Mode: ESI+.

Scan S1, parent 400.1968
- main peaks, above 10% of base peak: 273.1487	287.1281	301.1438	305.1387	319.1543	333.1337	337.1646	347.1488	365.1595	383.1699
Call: Ion C19H30NO8+, likely [M+NH4]+ of C19H26O8; structure open. (p = 0.96). Eluted at 383 s.
Peaks: m/z 273.1487 C17H21O3+ loss of C2H9NO5; m/z 287.1281 C17H19O4+ loss of C2H11NO4; m/z 301.1438 C18H21O4+ loss of CH9NO4; m/z 305.1387 C17H21O5+ loss of C2H9NO3; m/z 319.1543 C18H23O5+ loss of CH7NO3; m/z 333.1337 C18H21O6+ loss of CH9NO2; m/z 337.1646 C18H25O6+ loss of CH5NO2; m/z 347.1488 C19H23O6+ loss of 2 H2O + NH3; m/z 365.1595 C19H25O7+ loss of H2O + NH3; m/z 383.1699 C19H27O8+ loss of NH3

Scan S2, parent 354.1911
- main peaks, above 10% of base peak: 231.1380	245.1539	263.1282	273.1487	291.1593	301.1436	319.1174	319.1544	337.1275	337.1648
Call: Ion C18H28NO6+, likely [M+NH4]+ of C18H24O6; structure open. (p = 0.99). Eluted at 377 s.
Peaks: m/z 231.1380 C15H19O2+ loss of C3H9NO4; m/z 245.1539 C16H21O2+ loss of C2H7NO4; m/z 263.1282 C15H19O4+ loss of C3H9NO2; m/z 273.1487 C17H21O3+ loss of CH7NO3; m/z 291.1593 C17H23O4+ loss of CH5NO2; m/z 301.1436 C18H21O4+ loss of 2 H2O + NH3; m/z 319.1544 C18H23O5+ loss of H2O + NH3; m/z 337.1648 C18H25O6+ loss of NH3

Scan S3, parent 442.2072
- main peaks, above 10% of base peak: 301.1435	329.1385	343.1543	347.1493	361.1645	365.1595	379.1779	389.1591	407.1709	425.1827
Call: Ion formula C21H32NO9+; adduct and structure open. (p = 1.00). Eluted at 364 s.
Peaks: m/z 301.1435 C18H21O4+ loss of C3H11NO5; m/z 329.1385 C19H21O5+ loss of C2H11NO4; m/z 343.1543 C20H23O5+ loss of CH9NO4; m/z 347.1493 C19H23O6+ loss of C2H9NO3; m/z 361.1645 C20H25O6+ loss of CH7NO3; m/z 365.1595 C19H25O7+ loss of C2H7NO2; m/z 389.1591 C21H25O7+ loss of 2 H2O + NH3; m/z 407.1709 C21H27O8+ loss of H2O + NH3; m/z 425.1827 C21H29O9+ loss of NH3

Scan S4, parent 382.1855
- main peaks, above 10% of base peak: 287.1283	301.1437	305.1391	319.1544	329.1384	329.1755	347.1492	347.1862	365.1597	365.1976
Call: Ion C19H28NO7+, likely [M+NH4]+ of C19H24O7; structure open. (p = 0.94). Eluted at 374 s.
Peaks: m/z 287.1283 C17H19O4+ loss of C2H9NO3; m/z 301.1437 C18H21O4+ loss of CH7NO3; m/z 305.1391 C17H21O5+ loss of C2H7NO2; m/z 319.1544 C18H23O5+ loss of CH5NO2; m/z 329.1384 C19H21O5+ loss of 2 H2O + NH3; m/z 347.1492 C19H23O6+ loss of H2O + NH3; m/z 365.1597 C19H25O7+ loss of NH3

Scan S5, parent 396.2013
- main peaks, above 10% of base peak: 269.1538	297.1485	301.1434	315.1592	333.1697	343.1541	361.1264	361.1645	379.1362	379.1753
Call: Ion C20H30NO7+, likely [M+NH4]+ of C20H26O7; structure open. (p = 0.97). Eluted at 385 s.
Peaks: m/z 269.1538 C18H21O2+ loss of C2H9NO5; m/z 297.1485 C19H21O3+ loss of CH9NO4; m/z 301.1434 C18H21O4+ loss of C2H9NO3; m/z 315.1592 C19H23O4+ loss of CH7NO3; m/z 333.1697 C19H25O5+ loss of CH5NO2; m/z 343.1541 C20H23O5+ loss of 2 H2O + NH3; m/z 361.1645 C20H25O6+ loss of H2O + NH3; m/z 379.1753 C20H27O7+ loss of NH3

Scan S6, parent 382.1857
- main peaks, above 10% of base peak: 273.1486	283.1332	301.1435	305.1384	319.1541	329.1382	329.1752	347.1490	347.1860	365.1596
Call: Ion C19H28NO7+, likely [M+NH4]+ of C19H24O7; structure open. (p = 0.97). Eluted at 362 s.
Peaks: m/z 273.1486 C17H21O3+ loss of C2H7NO4; m/z 283.1332 C18H19O3+ loss of CH9NO4; m/z 301.1435 C18H21O4+ loss of CH7NO3; m/z 305.1384 C17H21O5+ loss of C2H7NO2; m/z 319.1541 C18H23O5+ loss of CH5NO2; m/z 329.1382 C19H21O5+ loss of 2 H2O + NH3; m/z 347.1490 C19H23O6+ loss of H2O + NH3; m/z 365.1596 C19H25O7+ loss of NH3

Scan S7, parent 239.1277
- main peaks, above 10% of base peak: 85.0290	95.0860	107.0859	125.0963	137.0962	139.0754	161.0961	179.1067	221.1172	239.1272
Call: Ion C13H19O4+, likely [M+H]+ of C13H18O4; structure open. (p = 0.96). Eluted at 364 s.
Peaks: m/z 85.0290 C4H5O2+ loss of C9H14O2; m/z 95.0860 C7H11+ loss of C6H8O4; m/z 107.0859 C8H11+ loss of C5H8O4; m/z 125.0963 C8H13O+ loss of C5H6O3; m/z 137.0962 C9H13O+ loss of C4H6O3; m/z 139.0754 C8H11O2+ loss of C5H8O2; m/z 161.0961 C11H13O+ loss of C2H6O3; m/z 179.1067 C11H15O2+ loss of C2H4O2; m/z 221.1172 C13H17O3+ loss of H2O; m/z 239.1272 precursor

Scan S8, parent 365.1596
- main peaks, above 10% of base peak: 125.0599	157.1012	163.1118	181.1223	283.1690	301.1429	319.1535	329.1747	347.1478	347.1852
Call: Ion formula C19H25O7+; adduct and structure open. (p = 1.00). Eluted at 388 s.
Peaks: m/z 125.0599 C7H9O2+; m/z 157.1012 C12H13+; m/z 163.1118 C11H15O+; m/z 181.1223 C11H17O2+ loss of C8H8O5

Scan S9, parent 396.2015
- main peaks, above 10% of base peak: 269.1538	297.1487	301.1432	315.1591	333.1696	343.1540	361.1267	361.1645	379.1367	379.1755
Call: Ion C20H30NO7+, likely [M+NH4]+ of C20H26O7; structure open. (p = 0.98). Eluted at 380 s.
Peaks: m/z 269.1538 C18H21O2+ loss of C2H9NO5; m/z 297.1487 C19H21O3+ loss of CH9NO4; m/z 315.1591 C19H23O4+ loss of CH7NO3; m/z 333.1696 C19H25O5+ loss of CH5NO2; m/z 343.1540 C20H23O5+ loss of 2 H2O + NH3; m/z 361.1645 C20H25O6+ loss of H2O + NH3; m/z 379.1755 C20H27O7+ loss of NH3

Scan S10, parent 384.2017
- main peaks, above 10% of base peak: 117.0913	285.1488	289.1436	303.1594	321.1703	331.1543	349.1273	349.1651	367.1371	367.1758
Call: Ion C19H30NO7+, likely [M+NH4]+ of C19H26O7; structure open. (p = 0.97). Eluted at 381 s.
Peaks: m/z 117.0913 C6H13O2+; m/z 285.1488 C18H21O3+ loss of CH9NO4; m/z 289.1436 C17H21O4+ loss of C2H9NO3; m/z 303.1594 C18H23O4+ loss of CH7NO3; m/z 321.1703 C18H25O5+ loss of CH5NO2; m/z 331.1543 C19H23O5+ loss of 2 H2O + NH3; m/z 349.1651 C19H25O6+ loss of H2O + NH3; m/z 367.1758 C19H27O7+ loss of NH3

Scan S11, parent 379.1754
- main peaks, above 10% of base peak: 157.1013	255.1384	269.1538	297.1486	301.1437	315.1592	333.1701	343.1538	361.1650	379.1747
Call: Ion formula C20H27O7+; adduct and structure open. (p = 1.00). Eluted at 388 s.
Peaks: m/z 157.1013 C12H13+; m/z 255.1384 C17H19O2+ loss of C3H8O5; m/z 269.1538 C18H21O2+ loss of C2H6O5; m/z 297.1486 C19H21O3+ loss of CH6O4; m/z 301.1437 C18H21O4+ loss of C2H6O3; m/z 315.1592 C19H23O4+ loss of CH2O2 + H2O; m/z 333.1701 C19H25O5+ loss of CH2O2; m/z 343.1538 C20H23O5+ loss of 2 H2O; m/z 361.1650 C20H25O6+ loss of H2O; m/z 379.1747 precursor

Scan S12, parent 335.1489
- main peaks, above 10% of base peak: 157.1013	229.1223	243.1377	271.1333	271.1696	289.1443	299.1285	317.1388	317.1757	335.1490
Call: Ion formula C18H23O6+; adduct and structure open. (p = 1.00). Eluted at 374 s.
Peaks: m/z 157.1013 C12H13+ loss of C6H10O6; m/z 229.1223 C15H17O2+ loss of C3H6O4; m/z 243.1377 C16H19O2+ loss of C2H4O4; m/z 271.1333 C17H19O3+ loss of CH2O2 + H2O; m/z 289.1443 C17H21O4+ loss of CH2O2; m/z 299.1285 C18H19O4+ loss of 2 H2O; m/z 317.1388 C18H21O5+ loss of H2O; m/z 335.1490 precursor

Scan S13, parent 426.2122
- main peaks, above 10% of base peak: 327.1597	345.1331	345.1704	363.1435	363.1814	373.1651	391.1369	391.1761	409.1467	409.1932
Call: Ion C21H32NO8+, likely [M+NH4]+ of C21H28O8; structure open. (p = 0.97). Eluted at 363 s.
Peaks: m/z 327.1597 C20H23O4+ loss of CH9NO4; m/z 345.1331 C19H21O6+ loss of C2H11NO2; m/z 345.1704 C20H25O5+ loss of CH7NO3; m/z 363.1814 C20H27O6+ loss of CH5NO2; m/z 373.1651 C21H25O6+ loss of 2 H2O + NH3; m/z 391.1761 C21H27O7+ loss of H2O + NH3

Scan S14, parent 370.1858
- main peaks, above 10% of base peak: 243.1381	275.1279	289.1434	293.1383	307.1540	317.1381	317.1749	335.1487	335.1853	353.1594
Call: Ion C18H28NO7+, likely [M+NH4]+ of C18H24O7; structure open. (p = 0.98). Eluted at 384 s.
Peaks: m/z 243.1381 C16H19O2+ loss of C2H9NO5; m/z 275.1279 C16H19O4+ loss of C2H9NO3; m/z 289.1434 C17H21O4+ loss of CH7NO3; m/z 293.1383 C16H21O5+ loss of C2H7NO2; m/z 307.1540 C17H23O5+ loss of CH5NO2; m/z 317.1381 C18H21O5+ loss of 2 H2O + NH3; m/z 335.1487 C18H23O6+ loss of H2O + NH3; m/z 353.1594 C18H25O7+ loss of NH3

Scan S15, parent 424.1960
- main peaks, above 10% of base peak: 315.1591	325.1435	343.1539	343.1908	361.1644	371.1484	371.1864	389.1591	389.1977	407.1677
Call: Ion C21H30NO8+, likely [M+NH4]+ of C21H26O8; structure open. (p = 0.94). Eluted at 389 s.
Peaks: m/z 315.1591 C19H23O4+ loss of C2H7NO4; m/z 325.1435 C20H21O4+ loss of CH9NO4; m/z 343.1539 C20H23O5+ loss of CH7NO3; m/z 361.1644 C20H25O6+ loss of CH5NO2; m/z 389.1591 C21H25O7+ loss of H2O + NH3

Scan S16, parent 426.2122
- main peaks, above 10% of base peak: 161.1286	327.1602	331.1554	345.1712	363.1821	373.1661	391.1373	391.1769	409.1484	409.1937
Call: Ion C21H32NO8+, likely [M+NH4]+ of C21H28O8; structure open. (p = 0.96). Eluted at 375 s.
Peaks: m/z 327.1602 C20H23O4+ loss of CH9NO4; m/z 331.1554 C19H23O5+ loss of C2H9NO3; m/z 345.1712 C20H25O5+ loss of CH7NO3; m/z 363.1821 C20H27O6+ loss of CH5NO2; m/z 373.1661 C21H25O6+ loss of 2 H2O + NH3; m/z 391.1769 C21H27O7+ loss of H2O + NH3

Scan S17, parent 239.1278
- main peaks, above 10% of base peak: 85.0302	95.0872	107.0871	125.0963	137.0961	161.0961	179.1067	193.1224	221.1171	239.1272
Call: Ion C13H19O4+, likely [M+H]+ of C13H18O4; structure open. (p = 0.92). Eluted at 375 s.
Peaks: m/z 125.0963 C8H13O+ loss of C5H6O3; m/z 137.0961 C9H13O+ loss of C4H6O3; m/z 161.0961 C11H13O+ loss of C2H6O3; m/z 179.1067 C11H15O2+ loss of C2H4O2; m/z 193.1224 C12H17O2+ loss of CH2O2; m/z 221.1171 C13H17O3+ loss of H2O; m/z 239.1272 precursor

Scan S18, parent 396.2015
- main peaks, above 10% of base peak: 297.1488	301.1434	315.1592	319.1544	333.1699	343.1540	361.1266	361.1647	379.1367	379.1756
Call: Ion C20H30NO7+, likely [M+NH4]+ of C20H26O7; structure open. (p = 0.99). Eluted at 392 s.
Peaks: m/z 297.1488 C19H21O3+ loss of CH9NO4; m/z 301.1434 C18H21O4+ loss of C2H9NO3; m/z 315.1592 C19H23O4+ loss of CH7NO3; m/z 319.1544 C18H23O5+ loss of C2H7NO2; m/z 333.1699 C19H25O5+ loss of CH5NO2; m/z 343.1540 C20H23O5+ loss of 2 H2O + NH3; m/z 361.1647 C20H25O6+ loss of H2O + NH3; m/z 379.1756 C20H27O7+ loss of NH3

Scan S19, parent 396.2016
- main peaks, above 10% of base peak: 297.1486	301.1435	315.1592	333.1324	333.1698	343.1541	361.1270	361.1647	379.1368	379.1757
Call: Ion C20H30NO7+, likely [M+NH4]+ of C20H26O7; structure open. (p = 0.97). Eluted at 367 s.
Peaks: m/z 297.1486 C19H21O3+ loss of CH9NO4; m/z 301.1435 C18H21O4+ loss of C2H9NO3; m/z 315.1592 C19H23O4+ loss of CH7NO3; m/z 333.1698 C19H25O5+ loss of CH5NO2; m/z 343.1541 C20H23O5+ loss of 2 H2O + NH3; m/z 361.1647 C20H25O6+ loss of H2O + NH3; m/z 379.1757 C20H27O7+ loss of NH3

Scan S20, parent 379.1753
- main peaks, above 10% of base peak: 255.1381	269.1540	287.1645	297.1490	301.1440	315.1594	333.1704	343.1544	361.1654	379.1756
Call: Ion formula C20H27O7+; adduct and structure open. (p = 1.00). Eluted at 370 s.
Peaks: m/z 255.1381 C17H19O2+ loss of C3H8O5; m/z 269.1540 C18H21O2+ loss of C2H6O5; m/z 287.1645 C18H23O3+ loss of C2H4O4; m/z 297.1490 C19H21O3+ loss of CH6O4; m/z 301.1440 C18H21O4+ loss of C2H6O3; m/z 315.1594 C19H23O4+ loss of CH2O2 + H2O; m/z 333.1704 C19H25O5+ loss of CH2O2; m/z 343.1544 C20H23O5+ loss of 2 H2O; m/z 361.1654 C20H25O6+ loss of H2O; m/z 379.1756 precursor

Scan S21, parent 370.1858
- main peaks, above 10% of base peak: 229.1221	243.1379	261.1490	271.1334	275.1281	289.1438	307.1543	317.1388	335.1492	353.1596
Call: Ion C18H28NO7+, likely [M+NH4]+ of C18H24O7; structure open. (p = 0.97). Eluted at 363 s.
Peaks: m/z 229.1221 C15H17O2+ loss of C3H11NO5; m/z 243.1379 C16H19O2+ loss of C2H9NO5; m/z 261.1490 C16H21O3+ loss of C2H7NO4; m/z 271.1334 C17H19O3+ loss of CH9NO4; m/z 275.1281 C16H19O4+ loss of C2H9NO3; m/z 289.1438 C17H21O4+ loss of CH7NO3; m/z 307.1543 C17H23O5+ loss of CH5NO2; m/z 317.1388 C18H21O5+ loss of 2 H2O + NH3; m/z 335.1492 C18H23O6+ loss of H2O + NH3; m/z 353.1596 C18H25O7+ loss of NH3

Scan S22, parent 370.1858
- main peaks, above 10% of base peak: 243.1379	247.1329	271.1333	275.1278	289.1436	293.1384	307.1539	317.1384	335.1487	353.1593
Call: Ion C18H28NO7+, likely [M+NH4]+ of C18H24O7; structure open. (p = 0.98). Eluted at 372 s.
Peaks: m/z 243.1379 C16H19O2+ loss of C2H9NO5; m/z 247.1329 C15H19O3+ loss of C3H9NO4; m/z 271.1333 C17H19O3+ loss of CH9NO4; m/z 275.1278 C16H19O4+ loss of C2H9NO3; m/z 289.1436 C17H21O4+ loss of CH7NO3; m/z 293.1384 C16H21O5+ loss of C2H7NO2; m/z 307.1539 C17H23O5+ loss of CH5NO2; m/z 317.1384 C18H21O5+ loss of 2 H2O + NH3; m/z 335.1487 C18H23O6+ loss of H2O + NH3; m/z 353.1593 C18H25O7+ loss of NH3

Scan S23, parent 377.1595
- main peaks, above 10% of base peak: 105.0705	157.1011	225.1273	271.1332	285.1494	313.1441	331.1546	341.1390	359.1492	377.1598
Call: Ion formula C20H25O7+; adduct and structure open. (p = 1.00). Eluted at 367 s.
Peaks: m/z 105.0705 C8H9+; m/z 157.1011 C12H13+; m/z 225.1273 C16H17O+ loss of C4H8O6; m/z 271.1332 C17H19O3+ loss of C3H6O4; m/z 285.1494 C18H21O3+ loss of C2H4O4; m/z 313.1441 C19H21O4+ loss of CH2O2 + H2O; m/z 331.1546 C19H23O5+ loss of CH2O2; m/z 341.1390 C20H21O5+ loss of 2 H2O; m/z 359.1492 C20H23O6+ loss of H2O; m/z 377.1598 precursor

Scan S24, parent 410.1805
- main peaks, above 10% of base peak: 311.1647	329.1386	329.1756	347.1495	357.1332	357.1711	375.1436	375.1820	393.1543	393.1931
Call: Ion C20H28NO8+, likely [M+NH4]+ of C20H24O8; structure open. (p = 0.94). Eluted at 368 s.
Peaks: m/z 329.1386 C19H21O5+ loss of CH7NO3; m/z 347.1495 C19H23O6+ loss of CH5NO2; m/z 357.1332 C20H21O6+ loss of 2 H2O + NH3; m/z 375.1436 C20H23O7+ loss of H2O + NH3; m/z 393.1543 C20H25O8+ loss of NH3

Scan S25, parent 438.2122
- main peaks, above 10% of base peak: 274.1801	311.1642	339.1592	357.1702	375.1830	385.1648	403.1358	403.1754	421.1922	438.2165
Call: Ion formula C22H32NO8+; adduct and structure open. (p = 0.99). Eluted at 361 s.
Peaks: m/z 274.1801 C17H24NO2+ loss of C5H8O6; m/z 311.1642 C20H23O3+ loss of C2H9NO5; m/z 339.1592 C21H23O4+ loss of CH9NO4; m/z 357.1702 C21H25O5+ loss of CH7NO3; m/z 385.1648 C22H25O6+ loss of 2 H2O + NH3; m/z 403.1754 C22H27O7+ loss of H2O + NH3; m/z 438.2165 precursor

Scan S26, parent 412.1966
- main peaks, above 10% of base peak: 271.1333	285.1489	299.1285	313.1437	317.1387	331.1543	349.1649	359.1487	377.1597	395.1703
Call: Ion C20H30NO8+, likely [M+NH4]+ of C20H26O8; structure open. (p = 0.98). Eluted at 367 s.
Peaks: m/z 271.1333 C17H19O3+ loss of C3H11NO5; m/z 285.1489 C18H21O3+ loss of C2H9NO5; m/z 299.1285 C18H19O4+ loss of C2H11NO4; m/z 313.1437 C19H21O4+ loss of CH9NO4; m/z 317.1387 C18H21O5+ loss of C2H9NO3; m/z 331.1543 C19H23O5+ loss of CH7NO3; m/z 349.1649 C19H25O6+ loss of CH5NO2; m/z 359.1487 C20H23O6+ loss of 2 H2O + NH3; m/z 377.1597 C20H25O7+ loss of H2O + NH3; m/z 395.1703 C20H27O8+ loss of NH3

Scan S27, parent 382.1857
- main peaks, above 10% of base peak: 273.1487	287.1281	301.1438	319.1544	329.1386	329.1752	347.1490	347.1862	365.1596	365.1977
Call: Ion C19H28NO7+, likely [M+NH4]+ of C19H24O7; structure open. (p = 0.94). Eluted at 383 s.
Peaks: m/z 273.1487 C17H21O3+ loss of C2H7NO4; m/z 287.1281 C17H19O4+ loss of C2H9NO3; m/z 301.1438 C18H21O4+ loss of CH7NO3; m/z 319.1544 C18H23O5+ loss of CH5NO2; m/z 329.1386 C19H21O5+ loss of 2 H2O + NH3; m/z 347.1490 C19H23O6+ loss of H2O + NH3; m/z 365.1596 C19H25O7+ loss of NH3

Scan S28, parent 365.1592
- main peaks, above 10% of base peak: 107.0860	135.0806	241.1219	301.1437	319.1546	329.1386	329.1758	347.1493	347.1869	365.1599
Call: Ion formula C19H25O7+; adduct and structure open. (p = 1.00). Eluted at 370 s.
Peaks: m/z 107.0860 C8H11+; m/z 135.0806 C9H11O+; m/z 301.1437 C18H21O4+ loss of CH2O2 + H2O; m/z 319.1546 C18H23O5+ loss of CH2O2; m/z 329.1386 C19H21O5+ loss of 2 H2O; m/z 347.1493 C19H23O6+ loss of H2O; m/z 365.1599 precursor

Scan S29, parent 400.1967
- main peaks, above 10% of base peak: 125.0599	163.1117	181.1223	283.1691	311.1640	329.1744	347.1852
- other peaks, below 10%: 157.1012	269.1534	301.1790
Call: Ion C19H30NO8+, likely [M+NH4]+ of C19H26O8; structure open. (p = 0.91). Eluted at 389 s.
Peaks: m/z 125.0599 C7H9O2+; m/z 157.1012 C12H13+; m/z 163.1117 C11H15O+; m/z 181.1223 C11H17O2+; m/z 269.1534 C18H21O2+ loss of CH9NO6

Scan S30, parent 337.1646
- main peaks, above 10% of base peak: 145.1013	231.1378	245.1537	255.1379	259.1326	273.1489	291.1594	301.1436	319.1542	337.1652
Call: Ion formula C18H25O6+; adduct and structure open. (p = 1.00). Eluted at 380 s.
Peaks: m/z 231.1378 C15H19O2+ loss of C3H6O4; m/z 245.1537 C16H21O2+ loss of C2H4O4; m/z 255.1379 C17H19O2+ loss of CH6O4; m/z 259.1326 C16H19O3+ loss of C2H6O3; m/z 273.1489 C17H21O3+ loss of CH2O2 + H2O; m/z 291.1594 C17H23O4+ loss of CH2O2; m/z 301.1436 C18H21O4+ loss of 2 H2O; m/z 319.1542 C18H23O5+ loss of H2O; m/z 337.1652 precursor

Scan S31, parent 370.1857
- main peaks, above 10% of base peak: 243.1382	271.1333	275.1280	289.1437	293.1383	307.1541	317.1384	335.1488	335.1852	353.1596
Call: Ion C18H28NO7+, likely [M+NH4]+ of C18H24O7; structure open. (p = 0.97). Eluted at 378 s.
Peaks: m/z 243.1382 C16H19O2+ loss of C2H9NO5; m/z 271.1333 C17H19O3+ loss of CH9NO4; m/z 275.1280 C16H19O4+ loss of C2H9NO3; m/z 289.1437 C17H21O4+ loss of CH7NO3; m/z 293.1383 C16H21O5+ loss of C2H7NO2; m/z 307.1541 C17H23O5+ loss of CH5NO2; m/z 317.1384 C18H21O5+ loss of 2 H2O + NH3; m/z 335.1488 C18H23O6+ loss of H2O + NH3; m/z 353.1596 C18H25O7+ loss of NH3

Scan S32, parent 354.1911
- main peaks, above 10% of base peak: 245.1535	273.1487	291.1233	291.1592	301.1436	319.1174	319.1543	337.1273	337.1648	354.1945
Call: Ion formula C18H28NO6+; adduct and structure open. (p = 1.00). Eluted at 362 s.
Peaks: m/z 245.1535 C16H21O2+ loss of C2H7NO4; m/z 273.1487 C17H21O3+ loss of CH7NO3; m/z 291.1233 C16H19O5+ loss of C2H9NO; m/z 291.1592 C17H23O4+ loss of CH5NO2; m/z 301.1436 C18H21O4+ loss of 2 H2O + NH3; m/z 319.1543 C18H23O5+ loss of H2O + NH3; m/z 337.1648 C18H25O6+ loss of NH3; m/z 354.1945 precursor

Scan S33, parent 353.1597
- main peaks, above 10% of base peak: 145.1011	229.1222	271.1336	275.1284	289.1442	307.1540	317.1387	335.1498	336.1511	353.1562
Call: Ion formula C18H25O7+; adduct and structure open. (p = 1.00). Eluted at 383 s.
Peaks: m/z 229.1222 C15H17O2+ loss of C3H8O5; m/z 271.1336 C17H19O3+ loss of CH6O4; m/z 275.1284 C16H19O4+ loss of C2H6O3; m/z 289.1442 C17H21O4+ loss of CH2O2 + H2O; m/z 307.1540 C17H23O5+ loss of CH2O2; m/z 317.1387 C18H21O5+ loss of 2 H2O; m/z 335.1498 C18H23O6+ loss of H2O

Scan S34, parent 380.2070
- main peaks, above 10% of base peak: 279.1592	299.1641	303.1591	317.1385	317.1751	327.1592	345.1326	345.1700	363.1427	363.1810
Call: Ion C20H30NO6+, likely [M+NH4]+ of C20H26O6; structure open. (p = 0.96). Eluted at 386 s.
Peaks: m/z 279.1592 C16H23O4+ loss of C4H7NO2; m/z 299.1641 C19H23O3+ loss of CH7NO3; m/z 303.1591 C18H23O4+ loss of C2H7NO2; m/z 317.1385 C18H21O5+ loss of C2H9NO; m/z 317.1751 C19H25O4+ loss of CH5NO2; m/z 327.1592 C20H23O4+ loss of 2 H2O + NH3; m/z 345.1700 C20H25O5+ loss of H2O + NH3; m/z 363.1810 C20H27O6+ loss of NH3

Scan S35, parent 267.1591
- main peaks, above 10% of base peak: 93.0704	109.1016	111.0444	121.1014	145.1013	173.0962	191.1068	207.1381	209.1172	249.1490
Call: Ion formula C15H23O4+; adduct and structure open. (p = 1.00). Eluted at 392 s.
Peaks: m/z 93.0704 C7H9+ loss of C8H14O4; m/z 109.1016 C8H13+ loss of C7H10O4; m/z 111.0444 C6H7O2+ loss of C9H16O2; m/z 173.0962 C12H13O+ loss of C3H10O3; m/z 191.1068 C12H15O2+ loss of C3H8O2; m/z 207.1381 C13H19O2+ loss of C2H4O2; m/z 209.1172 C12H17O3+ loss of C3H6O; m/z 249.1490 C15H21O3+ loss of H2O

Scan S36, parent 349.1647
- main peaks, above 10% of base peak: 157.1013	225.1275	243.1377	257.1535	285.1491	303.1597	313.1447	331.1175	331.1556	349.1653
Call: Ion formula C19H25O6+; adduct and structure open. (p = 1.00). Eluted at 380 s.
Peaks: m/z 157.1013 C12H13+ loss of C7H12O6; m/z 225.1275 C16H17O+ loss of C3H8O5; m/z 243.1377 C16H19O2+ loss of C3H6O4; m/z 257.1535 C17H21O2+ loss of C2H4O4; m/z 285.1491 C18H21O3+ loss of CH2O2 + H2O; m/z 303.1597 C18H23O4+ loss of CH2O2; m/z 313.1447 C19H21O4+ loss of 2 H2O; m/z 331.1556 C19H23O5+ loss of H2O; m/z 349.1653 precursor

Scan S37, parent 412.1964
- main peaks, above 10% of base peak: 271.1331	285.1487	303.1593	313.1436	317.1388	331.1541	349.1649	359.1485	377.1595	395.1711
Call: Ion C20H30NO8+, likely [M+NH4]+ of C20H26O8; structure open. (p = 0.99). Eluted at 361 s.
Peaks: m/z 271.1331 C17H19O3+ loss of C3H11NO5; m/z 285.1487 C18H21O3+ loss of C2H9NO5; m/z 303.1593 C18H23O4+ loss of C2H7NO4; m/z 313.1436 C19H21O4+ loss of CH9NO4; m/z 317.1388 C18H21O5+ loss of C2H9NO3; m/z 331.1541 C19H23O5+ loss of CH7NO3; m/z 349.1649 C19H25O6+ loss of CH5NO2; m/z 377.1595 C20H25O7+ loss of H2O + NH3; m/z 395.1711 C20H27O8+ loss of NH3

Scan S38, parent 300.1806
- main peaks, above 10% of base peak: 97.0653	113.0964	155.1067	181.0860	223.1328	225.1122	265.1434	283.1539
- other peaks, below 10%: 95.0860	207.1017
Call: Ion C15H26NO5+, likely [M+NH4]+ of C15H22O5; structure open. (p = 0.99). Eluted at 390 s.
Peaks: m/z 95.0860 C7H11+; m/z 97.0653 C6H9O+; m/z 113.0964 C7H13O+ loss of C8H13NO4; m/z 155.1067 C9H15O2+ loss of C6H11NO3; m/z 181.0860 C10H13O3+ loss of C5H13NO2; m/z 207.1017 C12H15O3+ loss of C3H11NO2; m/z 223.1328 C13H19O3+ loss of C2H7NO2; m/z 225.1122 C12H17O4+ loss of C3H9NO; m/z 265.1434 C15H21O4+ loss of H2O + NH3; m/z 283.1539 C15H23O5+ loss of NH3

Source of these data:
Source given for the study: environmental samples
Instrument: Q Exactive
Study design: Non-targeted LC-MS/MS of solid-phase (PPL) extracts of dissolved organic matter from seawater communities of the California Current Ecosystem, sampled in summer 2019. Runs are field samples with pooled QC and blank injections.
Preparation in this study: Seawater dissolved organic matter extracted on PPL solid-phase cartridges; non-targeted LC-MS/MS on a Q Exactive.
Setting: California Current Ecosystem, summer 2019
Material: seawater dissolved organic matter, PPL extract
Extract: PPL solid-phase extraction
Project: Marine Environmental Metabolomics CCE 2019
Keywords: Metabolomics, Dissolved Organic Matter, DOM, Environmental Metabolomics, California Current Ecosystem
